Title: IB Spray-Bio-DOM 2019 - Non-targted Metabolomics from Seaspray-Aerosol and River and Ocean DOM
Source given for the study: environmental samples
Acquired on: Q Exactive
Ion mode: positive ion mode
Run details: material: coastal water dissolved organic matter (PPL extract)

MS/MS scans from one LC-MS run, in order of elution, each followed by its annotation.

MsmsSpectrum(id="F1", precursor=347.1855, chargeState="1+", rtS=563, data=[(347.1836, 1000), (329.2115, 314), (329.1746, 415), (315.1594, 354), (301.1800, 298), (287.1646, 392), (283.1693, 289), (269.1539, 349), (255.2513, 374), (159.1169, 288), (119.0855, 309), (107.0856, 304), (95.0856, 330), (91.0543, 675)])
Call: Peaks explained: 329.1746 C20H25O4+, 287.1646 C18H23O3+, 91.0543 C7H7+. Ion formula C20H27O5+; adduct and structure open. Confidence 1.00.

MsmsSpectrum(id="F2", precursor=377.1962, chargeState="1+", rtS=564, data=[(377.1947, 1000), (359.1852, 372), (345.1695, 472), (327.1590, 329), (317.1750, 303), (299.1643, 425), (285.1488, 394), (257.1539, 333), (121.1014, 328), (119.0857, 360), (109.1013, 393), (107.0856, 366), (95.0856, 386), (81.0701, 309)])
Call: Main product ions: 359.1852 C21H27O5+, 345.1695 C20H25O5+, 299.1643 C19H23O3+, 285.1488 C18H21O3+, 109.1013 C8H13+, 95.0856 C7H11+. Ion formula C21H29O6+; adduct and structure open. Confidence 1.00.

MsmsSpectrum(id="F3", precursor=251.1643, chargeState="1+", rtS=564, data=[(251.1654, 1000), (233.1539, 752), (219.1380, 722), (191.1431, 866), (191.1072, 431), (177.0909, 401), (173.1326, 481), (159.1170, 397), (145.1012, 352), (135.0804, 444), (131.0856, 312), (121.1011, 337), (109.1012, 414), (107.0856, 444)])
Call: Fragments: 233.1539 C15H21O2+, 191.1431 C13H19O+. Ion C15H23O3+, likely [M+H]+ of C15H22O3; structure open. Confidence 0.88.

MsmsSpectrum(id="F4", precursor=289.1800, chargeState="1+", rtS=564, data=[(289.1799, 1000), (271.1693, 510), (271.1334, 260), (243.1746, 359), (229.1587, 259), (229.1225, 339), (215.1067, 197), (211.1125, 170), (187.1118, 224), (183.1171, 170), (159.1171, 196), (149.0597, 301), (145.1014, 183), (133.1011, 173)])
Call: Peaks explained: 271.1693 C18H23O2+, 243.1746 C17H23O+, 229.1225 C15H17O2+. Ion formula C18H25O3+; adduct and structure open. Confidence 0.99.

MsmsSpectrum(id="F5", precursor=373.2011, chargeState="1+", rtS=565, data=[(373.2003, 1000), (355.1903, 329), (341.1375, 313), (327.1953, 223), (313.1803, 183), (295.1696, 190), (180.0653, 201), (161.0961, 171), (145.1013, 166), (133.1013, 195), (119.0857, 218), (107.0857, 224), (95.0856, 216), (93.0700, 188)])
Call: Fragments: 355.1903 C22H27O4+, 327.1953 C21H27O3+, 107.0857 C8H11+. Ion formula C22H29O5+; adduct and structure open. Confidence 1.00.
Possible structures for C22H30O6 [M+H-H2O]+ (probability): Neoquassin, COC1=CC(C)C2CC3OC(O)CC4C(C)=C(OC)C(=O)C(C2(C)C1=O)C34C 0.30; other 0.70

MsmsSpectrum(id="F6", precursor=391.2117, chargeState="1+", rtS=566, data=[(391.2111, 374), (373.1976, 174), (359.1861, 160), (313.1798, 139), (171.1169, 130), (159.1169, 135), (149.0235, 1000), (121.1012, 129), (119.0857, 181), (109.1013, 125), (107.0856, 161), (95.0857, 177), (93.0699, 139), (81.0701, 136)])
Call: Fragments: 149.0235 C8H5O3+, 119.0857 C9H11+, 95.0857 C7H11+. Ion formula C22H31O6+; adduct and structure open. Confidence 1.00.

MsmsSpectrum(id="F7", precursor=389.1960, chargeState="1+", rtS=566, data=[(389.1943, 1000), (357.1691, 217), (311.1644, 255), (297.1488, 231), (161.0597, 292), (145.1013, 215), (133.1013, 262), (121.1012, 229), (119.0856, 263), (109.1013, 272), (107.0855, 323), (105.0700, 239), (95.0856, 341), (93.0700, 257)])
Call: Peaks explained: 161.0597 C10H9O2+, 107.0855 C8H11+, 95.0856 C7H11+. Ion formula C22H29O6+; adduct and structure open. Confidence 1.00.

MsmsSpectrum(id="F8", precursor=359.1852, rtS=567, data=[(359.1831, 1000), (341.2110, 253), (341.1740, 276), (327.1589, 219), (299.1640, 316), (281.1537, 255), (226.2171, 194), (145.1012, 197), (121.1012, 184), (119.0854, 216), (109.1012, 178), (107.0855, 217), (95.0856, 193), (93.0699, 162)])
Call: Unknown.
